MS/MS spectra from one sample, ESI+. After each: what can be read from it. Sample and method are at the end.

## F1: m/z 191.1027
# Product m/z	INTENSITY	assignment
58.066	100	C3H8N+ (loss of C4H7NO4)
102.055	3
132.066	7	C5H10NO3+ (loss of C2H5NO)
145.097	6	C6H13N2O2+ (loss of CH2O2)
149.022	2
160.060	14	C6H10NO4+ (loss of CH5N)
173.092	9	C7H13N2O3+ (loss of H2O)
191.102	37	precursor
Annotation: Likely formula C7H14N2O4 ([M+H]+, ion C7H15N2O4+). Class: Carboxylic acids and derivatives. Estimated probability 0.98. Retention 53 s.

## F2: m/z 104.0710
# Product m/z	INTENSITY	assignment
58.066	100	C3H8N+ (loss of CH2O2)
60.082	17	C3H10N+ (loss of CO2)
104.071	3	precursor
Annotation: Likely formula C4H9NO2 ([M+H]+, ion C4H10NO2+). Class: Carboxylic acids and derivatives. Estimated probability 0.98. Retention 55 s.
Possible structures for C4H9NO2 [M+H]+ (probability): 2-aminobutyric acid, CCC(N)C(=O)O 0.16; Dimethylglycine, CN(C)CC(=O)O 0.04; N-Ethylglycine, CCNCC(=O)O 0.03; other 0.77

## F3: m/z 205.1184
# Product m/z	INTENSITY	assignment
56.050	3
70.066	3
72.082	100	C4H10N+ (loss of C4H7NO4)
84.045	4
116.071	12	C5H10NO2+ (loss of C3H7NO2)
130.050	18	C5H8NO3+ (loss of C3H9NO)
132.065	4
142.086	3
159.076	2
160.061	4	C6H10NO4+ (loss of C2H7N)
170.081	6	C8H12NO3+ (loss of H2O + NH3)
205.118	31	precursor
Annotation: Likely formula C8H16N2O4 ([M+H]+, ion C8H17N2O4+). Class: Carboxylic acids and derivatives. Estimated probability 0.95. Retention 60 s.

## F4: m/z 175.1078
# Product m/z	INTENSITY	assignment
56.966	7
58.066	5
70.066	100	C4H8N+ (loss of C3H7NO3)
86.061	50	C4H8NO+ (loss of C3H7NO2)
98.061	3
112.076	95	C6H10NO+ (loss of CH5NO2)
116.071	17	C5H10NO2+ (loss of C2H5NO)
129.102	7	C6H13N2O+ (loss of CH2O2)
130.050	4
139.039	12
148.044	2
152.029	4
166.026	11
175.107	18	precursor
Annotation: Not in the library, but it fragments like Citrulline (NC(=O)NCCCC(N)C(=O)O) offset by -0.9952 = +CH -N. (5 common, 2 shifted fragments) Likely C7H14N2O3, observed as [M+H]+. Treat the relationship as a lead only. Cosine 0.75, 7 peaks. Retention 61 s.

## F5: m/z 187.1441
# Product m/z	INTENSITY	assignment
56.050	6	C3H6N+ (loss of C6H13NO2)
58.066	27	C3H8N+ (loss of C6H11NO2)
70.066	5	C4H8N+ (loss of C5H11NO2)
85.077	2	C4H9N2+ (loss of C5H10O2)
86.097	5	C5H12N+ (loss of C4H7NO2)
97.076	6	C5H9N2+ (loss of C4H10O2)
102.055	9	C4H8NO2+ (loss of C5H11N)
112.100	5
130.050	5
130.086	4	C6H12NO2+ (loss of C3H7N)
141.139	10	C8H17N2+ (loss of CH2O2)
142.074	5
175.031	5
187.144	100	precursor
Annotation: Composition C9H19N2O2+; not identified further. Estimated probability 0.92. Retention 63 s.

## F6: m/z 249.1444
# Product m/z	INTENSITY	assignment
56.050	5	C3H6N+ (loss of C7H15NO5)
58.066	4
70.066	9	C4H8N+ (loss of C6H13NO5)
88.076	3
102.055	4	C4H8NO2+ (loss of C6H13NO3)
114.055	3
114.092	4	C6H12NO+ (loss of C4H9NO4)
116.071	100	C5H10NO2+ (loss of C5H11NO3)
116.107	45	C6H14NO+ (loss of C4H7NO4)
132.066	12	C5H10NO3+ (loss of C5H11NO2)
132.102	5	C6H14NO2+ (loss of C4H7NO3)
160.060	12	C6H10NO4+ (loss of C4H11NO)
160.097	21	C7H14NO3+ (loss of C3H7NO2)
249.144	45	precursor
Annotation: Composition C10H21N2O5+; not identified further. Class: Carboxylic acids and derivatives. Estimated probability 0.98. Retention 65 s.

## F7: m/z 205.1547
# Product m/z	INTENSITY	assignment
56.050	7	C3H6N+ (loss of C6H15NO3)
58.066	2
70.066	3
72.081	100	C4H10N+ (loss of C5H11NO3)
102.055	7	C4H8NO2+ (loss of C5H13NO)
116.071	13	C5H10NO2+ (loss of C4H11NO)
130.050	35
160.061	2
160.097	6	C7H14NO3+ (loss of C2H7N)
176.997	7
177.087	2
205.155	14	precursor
Annotation: Composition C9H21N2O3+; not identified further. Estimated probability 0.99. Retention 67 s.

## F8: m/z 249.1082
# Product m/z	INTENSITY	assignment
56.050	11	C3H6N+ (loss of C6H11NO6)
70.066	9	C4H8N+ (loss of C5H9NO6)
72.081	16	C4H10N+ (loss of C5H7NO6)
74.061	17	C3H8NO+ (loss of C6H9NO5)
84.045	16	C4H6NO+ (loss of C5H11NO5)
102.055	18	C4H8NO2+ (loss of C5H9NO4)
116.071	100	C5H10NO2+ (loss of C4H7NO4)
116.107	12	C6H14NO+ (loss of C3H3NO5)
120.066	25	C4H10NO3+ (loss of C5H7NO3)
132.066	14	C5H10NO3+ (loss of C4H7NO3)
147.014	8
160.060	19	C6H10NO4+ (loss of C3H7NO2)
231.097	7	C9H15N2O5+ (loss of H2O)
249.108	49	precursor
Annotation: Likely formula C9H16N2O6 ([M+H]+, ion C9H17N2O6+). Class: Carboxylic acids and derivatives. Estimated probability 0.91. Retention 69 s.
Possible structures for C9H16N2O6 [M+H]+ (probability): gamma-glutamylthreonine, CC(O)C(NC(=O)CCC(N)C(=O)O)C(=O)O 0.30; other 0.70

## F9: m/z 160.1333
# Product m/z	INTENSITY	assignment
55.055	15	C4H7+ (loss of C4H11NO2)
56.050	2	C3H6N+ (loss of C5H12O2)
59.050	3	C3H7O+ (loss of C5H11NO)
60.045	2	C2H6NO+ (loss of C6H12O)
60.082	28	C3H10N+ (loss of C5H8O2)
74.061	3	C3H8NO+ (loss of C5H10O)
83.050	8	C5H7O+ (loss of C3H11NO)
86.061	6	C4H8NO+ (loss of C4H10O)
88.040	4	C3H6NO2+ (loss of C5H12)
101.060	37	C5H9O2+ (loss of C3H9N)
102.055	2	C4H8NO2+ (loss of C4H10)
114.055	5
132.066	15
160.133	100	precursor
Annotation: Composition C8H18NO2+; not identified further. Estimated probability 1.00. Retention 71 s.

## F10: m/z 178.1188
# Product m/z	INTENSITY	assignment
55.055	6	C4H7+ (loss of C2H9N3O3)
56.050	16	C3H6N+ (loss of C3H10N2O3)
57.054	10
72.082	100	C4H10N+ (loss of C2H6N2O3)
88.022	6
88.040	8	C3H6NO2+ (loss of C3H10N2O)
102.055	20	C4H8NO2+ (loss of C2H8N2O)
103.059	33
114.092	9
118.087	48	C5H12NO2+ (loss of CH4N2O)
119.049	4
131.994	3
160.097	4
178.122	7
Annotation: Composition C6H16N3O3+; not identified further. Class: Carboxylic acids and derivatives. Estimated probability 0.97. Retention 72 s.
Possible structures for C6H12N2O3 [M+NH4]+ (probability): N-carbamoyl-valine, CC(C)C(NC(N)=O)C(=O)O 0.38; other 0.62

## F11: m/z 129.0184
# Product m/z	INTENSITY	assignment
68.998	100	C3HO2+ (loss of C2H4O2)
83.061	9
84.045	4
84.081	9
87.008	10	C3H3O3+ (loss of C2H2O)
129.018	23	precursor
Annotation: Composition C5H5O4+; not identified further. Another ion of the same compound would help confirm this. Estimated probability 0.94. Retention 79 s.

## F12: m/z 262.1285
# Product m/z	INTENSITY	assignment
57.034	2
58.066	7	C3H8N+
59.074	10
60.082	24	C3H10N+
85.029	92	C4H5O2+ (loss of C7H15NO4)
86.096	2
101.024	2
103.039	6	C4H7O3+ (loss of C7H13NO3)
144.102	11	C7H14NO2+ (loss of C4H6O4)
203.054	4
218.139	10	C10H20NO4+ (loss of CO2)
223.825	2
244.057	2
262.128	100	precursor
Annotation: [M+H]+ of CAR 4:1;O2, C11H19NO6 (rule-based lipid annotation). Retention 93 s.

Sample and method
Species: Homo sapiens
Study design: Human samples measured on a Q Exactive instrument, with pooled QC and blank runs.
Run details: method: Q Exactive
Data set: data grenoble-08-06-2020-blabla
Tags: chu
